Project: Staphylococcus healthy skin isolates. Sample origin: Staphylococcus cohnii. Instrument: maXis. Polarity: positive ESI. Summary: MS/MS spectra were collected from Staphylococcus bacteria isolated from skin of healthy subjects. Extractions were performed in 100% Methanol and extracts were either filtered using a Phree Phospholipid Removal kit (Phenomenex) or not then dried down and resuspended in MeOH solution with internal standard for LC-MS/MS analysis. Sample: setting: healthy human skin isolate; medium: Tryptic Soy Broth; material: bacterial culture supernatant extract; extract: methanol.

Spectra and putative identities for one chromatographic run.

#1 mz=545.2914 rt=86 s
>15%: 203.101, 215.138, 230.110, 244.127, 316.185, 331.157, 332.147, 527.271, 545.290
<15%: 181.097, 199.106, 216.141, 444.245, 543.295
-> Main product ions: 444.245 C19H34N5O7+, 332.147 C13H22N3O7+, 215.138 C10H19N2O3+, 181.097 C9H13N2O2+. Ion C23H41N6O9+, likely [M+H]+ of C23H40N6O9; structure open.
Possible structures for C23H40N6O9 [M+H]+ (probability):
- CC(C)C(NC(=O)C1CCCN1C(=O)C(NC(=O)C(CCC(N)=O)NC(=O)C(N)C(C)O)C(C)O)C(=O)O (in silico): 0.11
- CCC(C)C(N)C(=O)NC(C(=O)NC(C(=O)NC(CC(N)=O)C(=O)N1CCCC1C(=O)O)C(C)O)C(C)O: 0.09
- other: 0.80

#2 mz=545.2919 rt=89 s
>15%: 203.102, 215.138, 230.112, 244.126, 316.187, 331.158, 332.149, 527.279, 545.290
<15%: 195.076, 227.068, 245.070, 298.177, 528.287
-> Fragment formulas: 332.149 C13H22N3O7+, 230.112 C9H16N3O4+, 215.138 C10H19N2O3+. Ion C23H41N6O9+, likely [M+H]+ of C23H40N6O9; structure open.
Possible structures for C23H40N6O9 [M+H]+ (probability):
- CC(C)C(NC(=O)C1CCCN1C(=O)C(NC(=O)C(CCC(N)=O)NC(=O)C(N)C(C)O)C(C)O)C(=O)O (in silico): 0.11
- CCC(C)C(N)C(=O)NC(C(=O)NC(C(=O)NC(CC(N)=O)C(=O)N1CCCC1C(=O)O)C(C)O)C(C)O: 0.09
- other: 0.80

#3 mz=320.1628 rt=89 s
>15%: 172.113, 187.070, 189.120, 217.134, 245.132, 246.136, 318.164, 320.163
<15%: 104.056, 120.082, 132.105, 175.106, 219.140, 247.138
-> Fragment formulas: 245.132 C11H21N2O2S+, 187.070 C7H11N2O4+, 172.113 C12H14N+. Ion C13H26N3O4S+, likely [M+H]+ of C13H25N3O4S; structure open. Likely class: Carboxylic acids and derivatives.
Possible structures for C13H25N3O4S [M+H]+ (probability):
- Met-Leu-Gly, CSCCC(N)C(=O)NC(CC(C)C)C(=O)NCC(=O)O: 0.12
- Met-Ile-Gly, CCC(C)C(NC(=O)C(N)CCSC)C(=O)NCC(=O)O: 0.11
- other: 0.77

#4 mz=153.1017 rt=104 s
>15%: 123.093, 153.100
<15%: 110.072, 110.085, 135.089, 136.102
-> Ion C8H13N2O+, likely [M+H]+ of C8H12N2O; structure open.
Possible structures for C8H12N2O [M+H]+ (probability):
- CCc1cncc(CCO)n1 (in silico): 0.10
- CCc1cnc(CCO)cn1 (in silico): 0.04
- Cc1cnc(CCO)c(C)n1 (in silico): 0.04
- other: 0.82

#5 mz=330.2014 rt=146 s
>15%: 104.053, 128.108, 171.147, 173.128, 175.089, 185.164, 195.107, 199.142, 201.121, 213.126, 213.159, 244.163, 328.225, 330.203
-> Main product ions: 213.159 C11H21N2O2+, 173.128 C8H17N2O2+. Ion C15H28N3O5+, likely [M+H]+ of C15H27N3O5; structure open.

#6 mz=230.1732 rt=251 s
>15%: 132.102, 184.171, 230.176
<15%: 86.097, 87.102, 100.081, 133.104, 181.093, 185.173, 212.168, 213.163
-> Fragment formulas: 184.171 C11H22NO+, 132.102 C6H14NO2+, 86.097 C5H12N+. Ion C12H24NO3+, likely [M+H]+ of C12H23NO3; structure open. Likely class: Carboxylic acids and derivatives.

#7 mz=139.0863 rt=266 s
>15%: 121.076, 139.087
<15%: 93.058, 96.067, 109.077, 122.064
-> Assigned ions: 121.076 C7H9N2+, 109.077 C6H9N2+. Ion C7H11N2O+, likely [M+H]+ of C7H10N2O; structure open.
Possible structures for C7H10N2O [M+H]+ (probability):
- (5-cyclopropyl-1H-imidazol-2-yl)methanol, OCc1ncc(C2CC2)[nH]1: 0.37
- 3-(2-methyl-1H-imidazol-5-yl)prop-2-en-1-ol, Cc1ncc(C=CCO)[nH]1: 0.19
- other: 0.44

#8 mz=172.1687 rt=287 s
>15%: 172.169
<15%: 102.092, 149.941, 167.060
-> Ion C10H22NO+, likely [M+H]+ of C10H21NO; structure open.

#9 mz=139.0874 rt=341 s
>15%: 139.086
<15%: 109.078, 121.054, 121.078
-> Ion C7H11N2O+, likely [M+H]+ of C7H10N2O; structure open.

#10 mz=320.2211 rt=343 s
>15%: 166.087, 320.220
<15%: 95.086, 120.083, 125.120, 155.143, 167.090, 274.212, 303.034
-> Assigned ions: 166.087 C9H12NO2+, 155.143 C10H19O+, 95.086 C7H11+. C19H29NO3, [M+H]+: Phe-C10:0 or an isomer (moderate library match). c1ccc(CC(NC(=O)CCCCCCCCC)C(=O)O)cc1

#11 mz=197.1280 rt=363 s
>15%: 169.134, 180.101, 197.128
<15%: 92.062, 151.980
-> Ion C10H17N2O2+, likely [M+H]+ of C10H16N2O2; structure open.
